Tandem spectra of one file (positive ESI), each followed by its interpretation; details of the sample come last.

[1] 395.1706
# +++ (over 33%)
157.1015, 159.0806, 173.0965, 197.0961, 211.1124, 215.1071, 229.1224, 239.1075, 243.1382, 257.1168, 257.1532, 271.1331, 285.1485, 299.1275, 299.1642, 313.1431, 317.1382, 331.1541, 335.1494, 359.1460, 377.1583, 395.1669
No annotation. Eluted at 6.6 min.

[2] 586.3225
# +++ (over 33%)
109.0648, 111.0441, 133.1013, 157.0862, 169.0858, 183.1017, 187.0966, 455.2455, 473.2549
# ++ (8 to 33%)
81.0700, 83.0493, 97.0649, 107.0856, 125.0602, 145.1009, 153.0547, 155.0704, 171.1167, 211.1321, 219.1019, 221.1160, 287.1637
C29H48NO11+; most likely C29H44O11 as [M+NH4]+. No structure assigned. Confidence 0.95. Eluted at 7.7 min.
Peaks: 473.2549 C27H37O7+; 287.1637 C18H23O3+; 219.1019 C13H15O3+; 211.1321 C12H19O3+; 187.0966 C9H15O4+; 183.1017 C10H15O3+; 171.1167 C13H15+; 169.0858 C9H13O3+; 157.0862 C8H13O3+; 155.0704 C8H11O3+; 153.0547 C8H9O3+; 145.1009 C11H13+; 133.1013 C10H13+; 125.0602 C7H9O2+; 111.0441 C6H7O2+; 109.0648 C7H9O+; 107.0856 C8H11+; 97.0649 C6H9O+; 83.0493 C5H7O+; 81.0700 C6H9+

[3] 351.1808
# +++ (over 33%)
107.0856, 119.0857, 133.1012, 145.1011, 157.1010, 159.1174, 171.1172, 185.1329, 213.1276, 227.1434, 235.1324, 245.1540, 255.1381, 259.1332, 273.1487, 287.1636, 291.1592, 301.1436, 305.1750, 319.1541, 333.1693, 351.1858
Unassigned. Eluted at 8.0 min.

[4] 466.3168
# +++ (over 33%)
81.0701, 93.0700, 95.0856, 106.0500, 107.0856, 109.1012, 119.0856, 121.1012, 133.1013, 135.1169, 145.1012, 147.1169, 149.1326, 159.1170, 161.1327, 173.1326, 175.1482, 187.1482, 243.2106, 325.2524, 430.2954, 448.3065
The ion is C26H44NO6+. Confidence 1.00. Eluted at 8.7 min.
Peaks: 448.3065 C26H42NO5+ (loss of H2O); 430.2954 C26H40NO4+ (loss of 2 H2O); 325.2524 C23H33O+; 243.2106 C18H27+; 187.1482 C14H19+; 175.1482 C13H19+; 173.1326 C13H17+; 161.1327 C12H17+; 159.1170 C12H15+; 149.1326 C11H17+; 147.1169 C11H15+; 145.1012 C11H13+; 135.1169 C10H15+; 133.1013 C10H13+; 121.1012 C9H13+; 119.0856 C9H11+; 109.1012 C8H13+; 107.0856 C8H11+; 106.0500 C3H8NO3+; 95.0856 C7H11+; 93.0700 C7H9+; 81.0701 C6H9+

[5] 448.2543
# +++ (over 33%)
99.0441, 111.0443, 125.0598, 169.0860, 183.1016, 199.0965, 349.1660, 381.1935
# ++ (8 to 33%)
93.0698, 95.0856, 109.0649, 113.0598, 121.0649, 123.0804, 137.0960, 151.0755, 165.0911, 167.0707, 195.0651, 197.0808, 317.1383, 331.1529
C21H38NO9+; most likely C21H34O9 as [M+NH4]+. No structure assigned. Confidence 0.98. Eluted at 7.4 min.
Peaks: 349.1660 C19H25O6+ (loss of C2H13NO3); 331.1529 C19H23O5+; 317.1383 C18H21O5+; 199.0965 C10H15O4+; 197.0808 C10H13O4+; 195.0651 C10H11O4+; 183.1016 C10H15O3+; 169.0860 C9H13O3+; 167.0707 C9H11O3+; 165.0911 C10H13O2+; 151.0755 C9H11O2+; 137.0960 C9H13O+; 125.0598 C7H9O2+; 123.0804 C8H11O+; 121.0649 C8H9O+; 113.0598 C6H9O2+; 111.0443 C6H7O2+; 109.0649 C7H9O+; 99.0441 C5H7O2+; 95.0856 C7H11+; 93.0698 C7H9+

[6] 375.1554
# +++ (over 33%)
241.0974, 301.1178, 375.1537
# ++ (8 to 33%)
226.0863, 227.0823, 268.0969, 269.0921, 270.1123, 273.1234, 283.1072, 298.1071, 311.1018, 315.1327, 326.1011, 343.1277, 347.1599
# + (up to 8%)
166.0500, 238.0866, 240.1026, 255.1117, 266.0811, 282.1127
C19H23N2O6+; most likely C19H22N2O6 as [M+H]+. No structure assigned. Confidence 0.92. Eluted at 6.2 min.
Peaks: 375.1537 precursor; 347.1599 C18H23N2O5+ (loss of CO); 343.1277 C18H19N2O5+ (loss of CH4O); 326.1011 C18H16NO5+ (loss of CH7NO); 315.1327 C17H19N2O4+ (loss of C2H4O2); 311.1018 C17H15N2O4+ (loss of C2H8O2); 301.1178 C16H17N2O4+ (loss of C3H6O2); 298.1071 C17H16NO4+ (loss of C2H7NO2); 283.1072 C16H15N2O3+ (loss of C3H8O3); 282.1127 C17H16NO3+ (loss of C2H7NO3); 273.1234 C15H17N2O3+; 270.1123 C16H16NO3+; 269.0921 C15H13N2O3+; 268.0969 C16H14NO3+; 266.0811 C16H12NO3+; 241.0974 C14H13N2O2+; 240.1026 C15H14NO2+; 238.0866 C15H12NO2+; 227.0823 C13H11N2O2+; 226.0863 C14H12NO2+; 166.0500 C8H8NO3+

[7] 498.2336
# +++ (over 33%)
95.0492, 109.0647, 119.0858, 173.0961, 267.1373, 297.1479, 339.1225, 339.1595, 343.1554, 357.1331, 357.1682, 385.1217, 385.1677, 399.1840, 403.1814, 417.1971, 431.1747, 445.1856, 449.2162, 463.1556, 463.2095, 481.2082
C24H36NO10+; most likely C24H32O10 as [M+NH4]+. No structure assigned. Confidence 0.92. Eluted at 6.0 min.
Peaks: 481.2082 C24H33O10+ (loss of NH3); 445.1856 C24H29O8+ (loss of 2 H2O + NH3); 339.1595 C21H23O4+; 267.1373 C18H19O2+; 173.0961 C12H13O+; 119.0858 C9H11+; 109.0647 C7H9O+; 95.0492 C6H7O+

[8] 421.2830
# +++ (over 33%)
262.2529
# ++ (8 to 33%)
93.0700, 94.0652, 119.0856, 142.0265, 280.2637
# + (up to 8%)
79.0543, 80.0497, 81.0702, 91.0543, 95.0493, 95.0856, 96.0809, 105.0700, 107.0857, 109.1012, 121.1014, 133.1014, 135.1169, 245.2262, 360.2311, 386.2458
C20H42N2O5P+; most likely C20H41N2O5P as [M+H]+. No structure assigned. Likely class: Organic phosphoric acids and derivatives. Confidence 0.96. Eluted at 8.7 min.
Peaks: 280.2637 C18H34NO+; 262.2529 C18H32N+; 245.2262 C18H29+; 142.0265 C2H9NO4P+; 133.1014 C10H13+; 119.0856 C9H11+; 107.0857 C8H11+; 105.0700 C8H9+; 95.0856 C7H11+; 94.0652 C6H8N+; 93.0700 C7H9+; 91.0543 C7H7+; 81.0702 C6H9+; 80.0497 C5H6N+; 79.0543 C6H7+
Structure candidates for C20H41N2O5P [M+H]+, most likely first: CCCCCCCCCC=CCCC=CC(O)C(N)COP(=O)(O)OCCN (in silico), p=0.16; something else, p=0.84

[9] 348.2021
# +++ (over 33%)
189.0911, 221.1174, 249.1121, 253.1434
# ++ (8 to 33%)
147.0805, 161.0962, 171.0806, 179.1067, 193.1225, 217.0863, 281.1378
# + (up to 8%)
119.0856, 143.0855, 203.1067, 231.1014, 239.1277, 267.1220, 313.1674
C16H30NO7+; most likely C16H26O7 as [M+NH4]+. No structure assigned. Confidence 0.98. Eluted at 6.7 min.
Peaks: 281.1378 C15H21O5+ (loss of CH9NO2); 267.1220 C14H19O5+ (loss of C2H11NO2); 253.1434 C14H21O4+ (loss of C2H9NO3); 249.1121 C14H17O4+ (loss of C2H13NO3); 231.1014 C14H15O3+; 221.1174 C13H17O3+; 217.0863 C13H13O3+; 189.0911 C12H13O2+; 179.1067 C11H15O2+; 171.0806 C12H11O+; 161.0962 C11H13O+; 147.0805 C10H11O+

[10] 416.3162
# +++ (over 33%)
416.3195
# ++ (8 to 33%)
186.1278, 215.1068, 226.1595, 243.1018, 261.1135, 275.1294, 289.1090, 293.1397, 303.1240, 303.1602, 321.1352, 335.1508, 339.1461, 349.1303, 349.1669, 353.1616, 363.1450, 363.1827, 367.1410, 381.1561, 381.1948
No annotation. Eluted at 6.2 min.

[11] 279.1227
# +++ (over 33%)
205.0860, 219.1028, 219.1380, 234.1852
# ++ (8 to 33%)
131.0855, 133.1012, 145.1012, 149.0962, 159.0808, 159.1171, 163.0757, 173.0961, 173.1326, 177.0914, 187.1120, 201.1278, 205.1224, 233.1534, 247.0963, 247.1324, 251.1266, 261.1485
The ion is C15H19O5+. Confidence 1.00. Eluted at 9.0 min.
Peaks: 247.0963 C14H15O4+ (loss of CH4O); 205.1224 C13H17O2+ (loss of C2H2O3); 205.0860 C12H13O3+ (loss of C3H6O2); 201.1278 C14H17O+ (loss of CH2O4); 187.1120 C13H15O+ (loss of C2H4O4); 177.0914 C11H13O2+; 173.1326 C13H17+; 173.0961 C12H13O+; 163.0757 C10H11O2+; 159.1171 C12H15+; 159.0808 C11H11O+; 149.0962 C10H13O+; 145.1012 C11H13+; 133.1012 C10H13+; 131.0855 C10H11+

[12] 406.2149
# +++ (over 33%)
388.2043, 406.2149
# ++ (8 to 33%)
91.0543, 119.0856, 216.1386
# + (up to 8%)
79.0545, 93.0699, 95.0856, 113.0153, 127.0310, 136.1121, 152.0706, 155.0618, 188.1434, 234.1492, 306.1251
C23H33ClNO3+; most likely C23H32ClNO3 as [M+H]+. No structure assigned. Confidence 0.91. Eluted at 5.5 min.
Peaks: 406.2149 precursor; 388.2043 C23H31ClNO2+ (loss of H2O); 306.1251 C17H21ClNO2+; 234.1492 C14H20NO2+; 216.1386 C14H18NO+; 188.1434 C13H18N+; 136.1121 C9H14N+; 127.0310 C7H8Cl+; 119.0856 C9H11+; 113.0153 C6H6Cl+; 93.0699 C7H9+; 91.0543 C7H7+
Structure candidates for C23H32ClNO3 [M+H]+, most likely first: halichlorine, CC1C=CC(O)C=C(Cl)CCOC(=O)C2=CCC3CCCC4(CCCC14)N3C2, p=0.19; something else, p=0.81

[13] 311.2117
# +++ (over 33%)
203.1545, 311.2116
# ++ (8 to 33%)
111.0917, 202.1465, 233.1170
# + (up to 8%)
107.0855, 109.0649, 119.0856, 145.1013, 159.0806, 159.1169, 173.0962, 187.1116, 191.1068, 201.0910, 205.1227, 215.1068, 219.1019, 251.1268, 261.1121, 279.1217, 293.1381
The ion is C20H27N2O+. Confidence 0.94. Eluted at 7.2 min.
Peaks: 311.2116 precursor; 203.1545 C13H19N2+; 202.1465 C13H18N2+•; 187.1116 C13H15O+; 173.0962 C12H13O+; 159.1169 C12H15+; 159.0806 C11H11O+; 145.1013 C11H13+; 119.0856 C9H11+; 111.0917 C6H11N2+

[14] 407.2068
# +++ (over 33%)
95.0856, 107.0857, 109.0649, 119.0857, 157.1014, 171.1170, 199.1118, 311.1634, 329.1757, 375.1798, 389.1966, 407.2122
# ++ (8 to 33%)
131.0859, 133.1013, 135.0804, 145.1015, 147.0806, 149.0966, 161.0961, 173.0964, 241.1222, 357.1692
No annotation. Eluted at 8.4 min.

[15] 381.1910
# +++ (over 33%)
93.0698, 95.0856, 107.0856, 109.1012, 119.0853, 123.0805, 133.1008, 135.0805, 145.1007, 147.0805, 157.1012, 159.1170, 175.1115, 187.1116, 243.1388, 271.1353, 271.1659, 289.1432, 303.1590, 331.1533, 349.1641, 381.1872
Unassigned. Eluted at 8.7 min.

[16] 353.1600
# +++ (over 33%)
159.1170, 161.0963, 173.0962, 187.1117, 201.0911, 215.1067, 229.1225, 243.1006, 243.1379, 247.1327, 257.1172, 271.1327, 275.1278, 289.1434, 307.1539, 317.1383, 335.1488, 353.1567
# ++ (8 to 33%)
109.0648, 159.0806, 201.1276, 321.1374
No annotation. Eluted at 5.7 min.

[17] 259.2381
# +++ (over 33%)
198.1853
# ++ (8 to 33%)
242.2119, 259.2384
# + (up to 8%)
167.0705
C14H31N2O2+; most likely C14H30N2O2 as [M+H]+. No structure assigned. Confidence 0.98. Eluted at 6.9 min.
Peaks: 259.2384 precursor; 242.2119 C14H28NO2+ (loss of NH3); 198.1853 C12H24NO+ (loss of C2H7NO)
Structure candidates for C14H30N2O2 [M+H]+, most likely first: N-[2-(2-hydroxyethylamino)ethyl]decanamide, CCCCCCCCCC(=O)NCCNCCO, p=0.15; something else, p=0.85

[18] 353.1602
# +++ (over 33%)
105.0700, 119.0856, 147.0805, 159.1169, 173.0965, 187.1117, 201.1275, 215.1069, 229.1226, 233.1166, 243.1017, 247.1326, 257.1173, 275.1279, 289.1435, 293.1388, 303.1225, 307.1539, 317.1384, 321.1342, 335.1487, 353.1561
Unassigned. Eluted at 6.4 min.

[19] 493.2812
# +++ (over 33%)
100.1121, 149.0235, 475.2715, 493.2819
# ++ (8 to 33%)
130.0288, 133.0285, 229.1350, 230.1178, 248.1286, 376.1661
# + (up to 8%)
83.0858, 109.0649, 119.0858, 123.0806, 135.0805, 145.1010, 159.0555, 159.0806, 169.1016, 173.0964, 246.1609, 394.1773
C28H37N4O4+; most likely C28H36N4O4 as [M+H]+. No structure assigned. Likely class: Benzene and substituted derivatives. Confidence 0.92. Eluted at 6.8 min.
Peaks: 493.2819 precursor; 475.2715 C28H35N4O3+ (loss of H2O); 394.1773 C22H24N3O4+ (loss of C6H13N); 376.1661 C22H22N3O3+; 248.1286 C14H18NO3+; 246.1609 C14H20N3O+; 230.1178 C14H16NO2+; 173.0964 C12H13O+; 169.1016 C13H13+; 159.0806 C11H11O+; 159.0555 C9H7N2O+; 149.0235 C8H5O3+; 145.1010 C11H13+; 135.0805 C9H11O+; 133.0285 C8H5O2+; 123.0806 C8H11O+; 119.0858 C9H11+; 109.0649 C7H9O+; 100.1121 C6H14N+; 83.0858 C6H11+
Structure candidates for C28H36N4O4 [M+H]+, most likely first: O=C1NCCCCCCNC(=O)c2cccc(c2)C(=O)NCCCCCCNC(=O)c2cccc1c2, p=0.30; O=C1NCCCCCCNC(=O)c2ccc(cc2)C(=O)NCCCCCCNC(=O)c2ccc1cc2, p=0.06; something else, p=0.64

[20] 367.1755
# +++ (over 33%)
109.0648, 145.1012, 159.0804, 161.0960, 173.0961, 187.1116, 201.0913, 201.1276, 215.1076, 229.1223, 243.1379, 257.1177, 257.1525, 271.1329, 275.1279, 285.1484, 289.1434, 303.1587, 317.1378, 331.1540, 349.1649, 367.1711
Unassigned. Eluted at 7.1 min.

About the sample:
Source given for the study: environmental samples
Mass spectrometer: Q Exactive
This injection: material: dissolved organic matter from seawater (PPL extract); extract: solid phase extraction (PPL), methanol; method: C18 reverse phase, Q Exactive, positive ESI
Study: Lab ETNP 2017 and 2018
